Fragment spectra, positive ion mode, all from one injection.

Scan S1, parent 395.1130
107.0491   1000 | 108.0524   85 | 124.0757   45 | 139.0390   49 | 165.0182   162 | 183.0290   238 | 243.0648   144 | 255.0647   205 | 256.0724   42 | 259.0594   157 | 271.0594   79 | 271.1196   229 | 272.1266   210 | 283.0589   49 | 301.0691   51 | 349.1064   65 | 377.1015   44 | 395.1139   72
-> Likely formula C22H18O7 ([M+H]+, ion C22H19O7+). Class: Diarylheptanoids. (p = 0.98). RT 3.8 min.
Candidates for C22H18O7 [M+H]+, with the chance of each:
- O=C1c2c(O)cc(O)c(Cc3cccc(O)c3)c2OC(c2ccc(O)cc2)C1O: 0.13
- other: 0.87
Peaks:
- 395.1139 precursor
- 377.1015 C22H17O6+ loss of H2O
- 349.1064 C21H17O5+ loss of CH2O2
- 301.0691 C16H13O6+ loss of C6H6O
- 283.0589 C16H11O5+
- 271.0594 C15H11O5+
- 259.0594 C14H11O5+
- 255.0647 C15H11O4+
- 243.0648 C14H11O4+
- 183.0290 C8H7O5+
- 165.0182 C8H5O4+
- 139.0390 C7H7O3+
- 107.0491 C7H7O+

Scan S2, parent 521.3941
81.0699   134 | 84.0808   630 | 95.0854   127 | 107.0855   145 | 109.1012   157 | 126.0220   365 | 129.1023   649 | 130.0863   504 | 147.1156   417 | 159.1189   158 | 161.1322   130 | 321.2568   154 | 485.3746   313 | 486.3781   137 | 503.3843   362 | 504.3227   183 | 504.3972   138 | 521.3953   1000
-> Likely formula C30H52N2O5 ([M+H]+, ion C30H53N2O5+). Class: Steroids and steroid derivatives. (p = 0.95). RT 3.9 min.
Peaks:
- 521.3953 precursor
- 503.3843 C30H51N2O4+ loss of H2O
- 485.3746 C30H49N2O3+ loss of 2 H2O
- 161.1322 C12H17+
- 130.0863 C6H12NO2+
- 129.1023 C6H13N2O+
- 109.1012 C8H13+
- 107.0855 C8H11+
- 95.0854 C7H11+
- 84.0808 C5H10N+
- 81.0699 C6H9+

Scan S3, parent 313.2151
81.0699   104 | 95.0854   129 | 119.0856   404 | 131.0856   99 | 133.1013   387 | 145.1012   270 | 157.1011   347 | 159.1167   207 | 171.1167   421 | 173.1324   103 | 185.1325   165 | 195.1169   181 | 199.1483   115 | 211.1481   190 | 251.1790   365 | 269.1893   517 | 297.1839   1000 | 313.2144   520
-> Tentative composition C21H29O2+. (p = 0.72). RT 4.0 min.
Peaks:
- 313.2144 precursor
- 297.1839 C20H25O2+ loss of CH4
- 269.1893 C19H25O+ loss of C2H4O
- 251.1790 C19H23+ loss of C2H6O2
- 211.1481 C16H19+
- 199.1483 C15H19+
- 195.1169 C15H15+
- 185.1325 C14H17+
- 173.1324 C13H17+
- 171.1167 C13H15+
- 159.1167 C12H15+
- 157.1011 C12H13+
- 145.1012 C11H13+
- 133.1013 C10H13+
- 131.0856 C10H11+
- 119.0856 C9H11+
- 95.0854 C7H11+
- 81.0699 C6H9+

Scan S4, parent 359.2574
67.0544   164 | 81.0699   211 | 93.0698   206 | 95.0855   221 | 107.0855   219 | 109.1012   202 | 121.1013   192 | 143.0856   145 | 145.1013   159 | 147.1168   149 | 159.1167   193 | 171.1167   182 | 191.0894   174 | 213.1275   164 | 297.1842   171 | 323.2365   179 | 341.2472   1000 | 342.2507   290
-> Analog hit: Deoxycholic acid | CC(CCC(=O)O)C1CCC2C3CCC4CC(O)CCC4(C)C3CC(O)C12C | [M+H-H2O]+ | delta -16.0313 | -CH4. Ion formula C23H35O3+. Treat the relationship as a lead only. RT 4.0 min.
Peaks:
- 341.2472 C23H33O2+ loss of H2O
- 323.2365 C23H31O+ loss of 2 H2O
- 171.1167 C13H15+
- 159.1167 C12H15+
- 147.1168 C11H15+
- 145.1013 C11H13+
- 143.0856 C11H11+
- 121.1013 C9H13+
- 109.1012 C8H13+
- 107.0855 C8H11+
- 95.0855 C7H11+
- 93.0698 C7H9+
- 81.0699 C6H9+
- 67.0544 C5H7+

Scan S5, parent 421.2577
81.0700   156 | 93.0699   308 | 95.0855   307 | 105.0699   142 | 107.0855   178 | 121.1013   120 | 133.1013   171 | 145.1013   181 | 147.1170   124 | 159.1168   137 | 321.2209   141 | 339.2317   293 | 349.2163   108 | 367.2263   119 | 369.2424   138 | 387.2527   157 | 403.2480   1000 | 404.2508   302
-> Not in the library, but it fragments like Digitoxigenin (CC12CCC(O)CC1CCC1C2CCC2(C)C(C3=CC(=O)OC3)CCC12O) offset by +46.0055 = +CH2O2. Likely C24H36O6, observed as [M+H]+. Treat the relationship as a lead only. RT 4.1 min.
Peaks:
- 403.2480 C24H35O5+ loss of H2O
- 367.2263 C24H31O3+ loss of 3 H2O
- 339.2317 C23H31O2+ loss of CH6O4
- 321.2209 C23H29O+
- 159.1168 C12H15+
- 147.1170 C11H15+
- 145.1013 C11H13+
- 133.1013 C10H13+
- 121.1013 C9H13+
- 107.0855 C8H11+
- 105.0699 C8H9+
- 95.0855 C7H11+
- 93.0699 C7H9+
- 81.0700 C6H9+

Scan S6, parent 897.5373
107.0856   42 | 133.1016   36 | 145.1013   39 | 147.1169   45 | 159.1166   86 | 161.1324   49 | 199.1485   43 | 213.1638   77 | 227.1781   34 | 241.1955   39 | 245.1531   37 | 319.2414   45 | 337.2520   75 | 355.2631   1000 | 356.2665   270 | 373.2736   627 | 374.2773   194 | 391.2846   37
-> Unknown. RT 4.2 min.

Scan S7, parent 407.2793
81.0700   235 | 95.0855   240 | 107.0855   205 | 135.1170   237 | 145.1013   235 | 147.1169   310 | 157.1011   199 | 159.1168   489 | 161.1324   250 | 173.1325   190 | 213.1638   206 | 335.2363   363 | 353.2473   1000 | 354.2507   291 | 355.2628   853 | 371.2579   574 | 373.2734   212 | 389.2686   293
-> Level 3: C24H38O5 | [M+H]+ | CC(CCC(=O)O)C1CCC2C3C(=O)C(O)C4CC(O)CCC4(C)C3CCC12C or isomer Could also be 3-alpha-7-beta-12-keto (CC(CCC(=O)O)C1CCC2C3C(O)CC4CC(O)CCC4(C)C3CC(=O)C12C). RT 4.2 min.
Peaks:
- 389.2686 C24H37O4+ loss of H2O
- 371.2579 C24H35O3+ loss of 2 H2O
- 353.2473 C24H33O2+ loss of 3 H2O
- 335.2363 C24H31O+ loss of H8O4
- 173.1325 C13H17+
- 161.1324 C12H17+
- 159.1168 C12H15+
- 157.1011 C12H13+
- 147.1169 C11H15+
- 145.1013 C11H13+
- 135.1170 C10H15+
- 107.0855 C8H11+
- 95.0855 C7H11+
- 81.0700 C6H9+

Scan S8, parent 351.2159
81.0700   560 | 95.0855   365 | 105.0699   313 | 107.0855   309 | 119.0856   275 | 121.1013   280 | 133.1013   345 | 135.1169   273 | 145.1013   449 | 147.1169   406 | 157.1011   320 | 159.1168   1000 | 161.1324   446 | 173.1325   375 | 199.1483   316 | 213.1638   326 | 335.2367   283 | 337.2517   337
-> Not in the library, but it fragments like 7-hydroxy-10-(hydroxymethyl)-4,8,11,15-tetramethylbicyclo[11.2.0]pentadeca-4,8,14-trien-6-one (CC1=CC(=O)C(O)C(C)=CC(CO)C(C)CC2C=C(C)C2CC1) offset by +31.9898 = +O2. Ion C20H31O5+, neutral C20H30O5. The formula is firmer than the structure. RT 4.3 min.
Peaks:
- 213.1638 C16H21+
- 199.1483 C15H19+
- 173.1325 C13H17+
- 161.1324 C12H17+
- 159.1168 C12H15+
- 157.1011 C12H13+
- 147.1169 C11H15+
- 145.1013 C11H13+
- 135.1169 C10H15+
- 133.1013 C10H13+
- 121.1013 C9H13+
- 119.0856 C9H11+
- 107.0855 C8H11+
- 105.0699 C8H9+
- 95.0855 C7H11+
- 81.0700 C6H9+

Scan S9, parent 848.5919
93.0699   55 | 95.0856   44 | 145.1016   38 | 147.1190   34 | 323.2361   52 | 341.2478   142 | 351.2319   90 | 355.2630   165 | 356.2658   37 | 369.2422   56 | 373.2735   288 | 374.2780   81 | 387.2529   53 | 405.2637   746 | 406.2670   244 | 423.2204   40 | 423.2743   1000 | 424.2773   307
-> No annotation. RT 4.3 min.

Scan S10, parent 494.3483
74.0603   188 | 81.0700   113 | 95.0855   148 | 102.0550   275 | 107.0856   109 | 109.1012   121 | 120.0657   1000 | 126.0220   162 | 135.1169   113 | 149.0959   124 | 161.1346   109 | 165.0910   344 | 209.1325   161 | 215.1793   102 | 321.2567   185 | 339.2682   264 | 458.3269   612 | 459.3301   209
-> Tentative: Thr-UDCA (C28H47NO6, [M+H]+), CC(O)C(NC(=O)CCC(C)C1CCC2C3C(O)CC4CC(O)CCC4(C)C3CCC12C)C(=O)O, or a close isomer. Ambiguous: Thr-HDCA (CC(O)C(NC(=O)CCC(C)C1CCC2C3CC(O)C4CC(O)CCC4(C)C3CCC12C)C(=O)O) fits too. RT 4.5 min.
Peaks:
- 458.3269 C28H44NO4+ loss of 2 H2O
- 215.1793 C16H23+
- 135.1169 C10H15+
- 120.0657 C4H10NO3+
- 109.1012 C8H13+
- 107.0856 C8H11+
- 102.0550 C4H8NO2+
- 95.0855 C7H11+
- 81.0700 C6H9+

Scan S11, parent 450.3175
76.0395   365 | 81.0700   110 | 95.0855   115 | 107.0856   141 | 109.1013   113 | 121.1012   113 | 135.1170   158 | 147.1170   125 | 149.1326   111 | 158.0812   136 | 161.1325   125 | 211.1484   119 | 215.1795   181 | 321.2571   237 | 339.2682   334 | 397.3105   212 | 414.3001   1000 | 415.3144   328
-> [M+H]+ of C26H43NO5: glycodeoxycholic acid, CC(CCC(=O)NCC(=O)O)C1CCC2C3CCC4CC(O)CCC4(C)C3CC(O)C12C, or an isomer much like it. Class: Steroids and steroid derivatives. (p = 0.99). RT 4.5 min.
Candidates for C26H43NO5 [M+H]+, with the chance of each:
- glycodeoxycholic acid, CC(CCC(=O)NCC(=O)O)C1CCC2C3CCC4CC(O)CCC4(C)C3CC(O)C12C: 0.44
- Glycoursodeoxycholic acid, CC(CCC(=O)NCC(=O)O)C1CCC2C3C(O)CC4CC(O)CCC4(C)C3CCC12C: 0.03
- other: 0.53
Peaks:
- 414.3001 C26H40NO3+ loss of 2 H2O
- 339.2682 C24H35O+
- 321.2571 C24H33+
- 215.1795 C16H23+
- 211.1484 C16H19+
- 161.1325 C12H17+
- 158.0812 C7H12NO3+
- 149.1326 C11H17+
- 147.1170 C11H15+
- 135.1170 C10H15+
- 121.1012 C9H13+
- 109.1013 C8H13+
- 107.0856 C8H11+
- 95.0855 C7H11+
- 81.0700 C6H9+
- 76.0395 C2H6NO2+

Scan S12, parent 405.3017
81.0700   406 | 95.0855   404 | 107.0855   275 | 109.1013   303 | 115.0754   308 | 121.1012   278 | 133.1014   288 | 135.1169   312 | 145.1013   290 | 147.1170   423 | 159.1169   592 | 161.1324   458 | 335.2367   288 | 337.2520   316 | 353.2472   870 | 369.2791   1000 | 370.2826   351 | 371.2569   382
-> The ion is C25H41O4+. Class: Steroids and steroid derivatives. (p = 1.00). RT 4.7 min.
Peaks:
- 371.2569 C24H35O3+ loss of CH6O
- 369.2791 C25H37O2+ loss of 2 H2O
- 353.2472 C24H33O2+ loss of CH8O2
- 337.2520 C24H33O+ loss of CH8O3
- 335.2367 C24H31O+ loss of CH10O3
- 161.1324 C12H17+
- 159.1169 C12H15+
- 147.1170 C11H15+
- 145.1013 C11H13+
- 135.1169 C10H15+
- 133.1014 C10H13+
- 121.1012 C9H13+
- 115.0754 C6H11O2+
- 109.1013 C8H13+
- 107.0855 C8H11+
- 95.0855 C7H11+
- 81.0700 C6H9+

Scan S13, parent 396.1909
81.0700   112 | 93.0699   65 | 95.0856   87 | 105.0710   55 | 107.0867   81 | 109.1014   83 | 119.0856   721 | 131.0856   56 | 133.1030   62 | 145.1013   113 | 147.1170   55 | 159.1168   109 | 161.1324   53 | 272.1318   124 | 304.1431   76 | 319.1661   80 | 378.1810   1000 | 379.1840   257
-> Tentative composition C22H26N3O4+. (p = 0.59). RT 4.9 min.
Peaks:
- 378.1810 C22H24N3O3+ loss of H2O
- 319.1661 C17H23N2O4+ loss of C5H3N
- 304.1431 C19H18N3O+ loss of C3H8O3
- 272.1318 C19H16N2+•
- 161.1324 C12H17+
- 159.1168 C12H15+
- 147.1170 C11H15+
- 145.1013 C11H13+
- 131.0856 C10H11+
- 119.0856 C9H11+
- 109.1014 C8H13+
- 105.0710 C8H9+
- 95.0856 C7H11+
- 93.0699 C7H9+
- 81.0700 C6H9+

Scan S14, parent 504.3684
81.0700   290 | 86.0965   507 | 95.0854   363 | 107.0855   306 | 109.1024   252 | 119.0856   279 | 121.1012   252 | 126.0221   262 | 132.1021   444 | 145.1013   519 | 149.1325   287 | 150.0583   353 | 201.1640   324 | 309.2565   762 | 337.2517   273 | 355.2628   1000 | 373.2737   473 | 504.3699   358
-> Likely formula C30H49NO5 ([M+H]+, ion C30H50NO5+). Class: Steroids and steroid derivatives. (p = 0.96). RT 4.9 min.
Candidates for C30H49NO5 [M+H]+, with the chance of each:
- CC(C)CC(NC(=O)CCC(C)C1CCC2C3CCC4CC(O)CCC4(C)C3CC(=O)C12C)C(=O)O (in silico): 0.09
- CCC(C)C(NC(=O)CCC(C)C1CCC2C3CCC4CC(O)CCC4(C)C3CC(=O)C12C)C(=O)O (in silico): 0.06
- other: 0.85
Peaks:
- 504.3699 precursor
- 373.2737 C24H37O3+
- 355.2628 C24H35O2+
- 309.2565 C23H33+
- 201.1640 C15H21+
- 149.1325 C11H17+
- 145.1013 C11H13+
- 132.1021 C6H14NO2+
- 121.1012 C9H13+
- 119.0856 C9H11+
- 107.0855 C8H11+
- 95.0854 C7H11+
- 86.0965 C5H12N+
- 81.0700 C6H9+

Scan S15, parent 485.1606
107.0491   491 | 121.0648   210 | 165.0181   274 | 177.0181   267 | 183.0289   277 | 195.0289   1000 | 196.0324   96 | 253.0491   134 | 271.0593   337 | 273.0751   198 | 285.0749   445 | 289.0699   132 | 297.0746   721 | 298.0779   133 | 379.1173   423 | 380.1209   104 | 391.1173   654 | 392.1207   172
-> Likely formula C29H24O7 ([M+H]+, ion C29H25O7+). Class: Diarylheptanoids. (p = 0.99). RT 5.0 min.
Peaks:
- 391.1173 C23H19O6+ loss of C6H6O
- 379.1173 C22H19O6+
- 297.0746 C17H13O5+
- 289.0699 C15H13O6+
- 285.0749 C16H13O5+
- 273.0751 C15H13O5+
- 271.0593 C15H11O5+
- 253.0491 C15H9O4+
- 195.0289 C9H7O5+
- 183.0289 C8H7O5+
- 177.0181 C9H5O4+
- 165.0181 C8H5O4+
- 121.0648 C8H9O+
- 107.0491 C7H7O+

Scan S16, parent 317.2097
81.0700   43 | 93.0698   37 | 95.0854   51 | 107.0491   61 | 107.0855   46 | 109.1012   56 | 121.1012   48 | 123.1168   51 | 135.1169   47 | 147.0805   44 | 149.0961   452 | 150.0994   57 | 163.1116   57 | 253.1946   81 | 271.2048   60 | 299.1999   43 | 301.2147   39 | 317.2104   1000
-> The ion is C20H29O3+. Class: Prenol lipids. (p = 1.00). RT 5.1 min.
Peaks:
- 317.2104 precursor
- 299.1999 C20H27O2+ loss of H2O
- 271.2048 C19H27O+ loss of CH2O2
- 253.1946 C19H25+ loss of CH2O2 + H2O
- 163.1116 C11H15O+
- 149.0961 C10H13O+
- 147.0805 C10H11O+
- 135.1169 C10H15+
- 123.1168 C9H15+
- 121.1012 C9H13+
- 109.1012 C8H13+
- 107.0855 C8H11+
- 107.0491 C7H7O+
- 95.0854 C7H11+
- 93.0698 C7H9+
- 81.0700 C6H9+

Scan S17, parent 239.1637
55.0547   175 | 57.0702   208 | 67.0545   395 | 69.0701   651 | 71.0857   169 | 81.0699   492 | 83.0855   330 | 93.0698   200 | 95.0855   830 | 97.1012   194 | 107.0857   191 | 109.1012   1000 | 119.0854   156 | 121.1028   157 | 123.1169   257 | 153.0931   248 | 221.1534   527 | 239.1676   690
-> Level 3: related to FA 18:3;O, with -C4H8 (-56.0626 Da). Formula C14H22O3, [M+H]+. Treat the relationship as a lead only. RT 5.1 min.
Peaks:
- 221.1534 C14H21O2+ loss of H2O
- 123.1169 C9H15+
- 119.0854 C9H11+
- 109.1012 C8H13+
- 107.0857 C8H11+
- 97.1012 C7H13+
- 95.0855 C7H11+
- 93.0698 C7H9+
- 83.0855 C6H11+
- 81.0699 C6H9+
- 71.0857 C5H11+
- 69.0701 C5H9+
- 67.0545 C5H7+
- 57.0702 C4H9+
- 55.0547 C4H7+

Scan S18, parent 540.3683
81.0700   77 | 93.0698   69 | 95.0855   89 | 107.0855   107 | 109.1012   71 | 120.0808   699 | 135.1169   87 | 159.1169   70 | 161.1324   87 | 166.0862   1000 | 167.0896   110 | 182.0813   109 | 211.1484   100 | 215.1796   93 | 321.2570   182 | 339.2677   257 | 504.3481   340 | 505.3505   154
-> [M+H]+ of Phe-DCA (C33H49NO5); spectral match. CC(CCC(=O)NC(Cc1ccccc1)C(=O)O)C1CCC2C3CCC4CC(O)CCC4(C)C3CC(O)C12C Alternative with the same formula: Phe-HDCA (CC(CCC(=O)NC(Cc1ccccc1)C(=O)O)C1CCC2C3CC(O)C4CC(O)CCC4(C)C3CCC12C). RT 5.2 min.
Peaks:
- 504.3481 C33H46NO3+ loss of 2 H2O
- 339.2677 C24H35O+
- 321.2570 C24H33+
- 215.1796 C16H23+
- 211.1484 C16H19+
- 166.0862 C9H12NO2+
- 161.1324 C12H17+
- 159.1169 C12H15+
- 135.1169 C10H15+
- 120.0808 C8H10N+
- 109.1012 C8H13+
- 107.0855 C8H11+
- 95.0855 C7H11+
- 93.0698 C7H9+
- 81.0700 C6H9+

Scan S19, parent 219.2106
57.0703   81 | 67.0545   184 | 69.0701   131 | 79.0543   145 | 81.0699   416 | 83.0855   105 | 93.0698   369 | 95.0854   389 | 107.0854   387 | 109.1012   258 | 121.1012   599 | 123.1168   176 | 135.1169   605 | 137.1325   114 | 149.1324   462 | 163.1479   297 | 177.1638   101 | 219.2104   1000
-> The ion is C16H27+. (p = 1.00). RT 5.2 min.
Peaks:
- 219.2104 precursor
- 177.1638 C13H21+ loss of C3H6
- 163.1479 C12H19+ loss of C4H8
- 149.1324 C11H17+ loss of C5H10
- 137.1325 C10H17+ loss of C6H10
- 135.1169 C10H15+ loss of C6H12
- 123.1168 C9H15+ loss of C7H12
- 121.1012 C9H13+ loss of C7H14
- 109.1012 C8H13+
- 107.0854 C8H11+
- 95.0854 C7H11+
- 93.0698 C7H9+
- 83.0855 C6H11+
- 81.0699 C6H9+
- 79.0543 C6H7+
- 69.0701 C5H9+
- 67.0545 C5H7+
- 57.0703 C4H9+

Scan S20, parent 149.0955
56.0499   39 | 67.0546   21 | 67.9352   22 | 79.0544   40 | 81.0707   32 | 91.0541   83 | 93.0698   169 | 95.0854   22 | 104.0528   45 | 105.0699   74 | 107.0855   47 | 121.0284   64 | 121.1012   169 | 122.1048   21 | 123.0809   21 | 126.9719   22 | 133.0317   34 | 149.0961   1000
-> The ion is C10H13O+. (p = 1.00). RT 5.4 min.
Candidates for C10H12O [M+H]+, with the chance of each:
- Mesitaldehyde, Cc1cc(C)c(C=O)c(C)c1: 0.10
- Cuminaldehyde, CC(C)c1ccc(C=O)cc1: 0.03
- 2,4,5-trimethylbenzaldehyde, Cc1cc(C)c(C=O)cc1C: 0.03
- other: 0.84
Peaks:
- 149.0961 precursor
- 123.0809 C8H11O+ loss of C2H2
- 121.1012 C9H13+ loss of CO
- 107.0855 C8H11+ loss of C2H2O
- 105.0699 C8H9+ loss of C2H4O
- 95.0854 C7H11+ loss of C3H2O
- 93.0698 C7H9+ loss of C3H4O
- 91.0541 C7H7+ loss of C3H6O
- 81.0707 C6H9+ loss of C4H4O
- 79.0544 C6H7+ loss of C4H6O
- 67.0546 C5H7+ loss of C5H6O

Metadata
Species: Mus musculus
MS platform: Q Exactive
Sample metadata: genotype: Ldlr knockout; medium: high-fat diet; health: healthy; method: RPLC positive mode Q Exactive; treatment: air (control); time: age 13 weeks; material: feces
Title: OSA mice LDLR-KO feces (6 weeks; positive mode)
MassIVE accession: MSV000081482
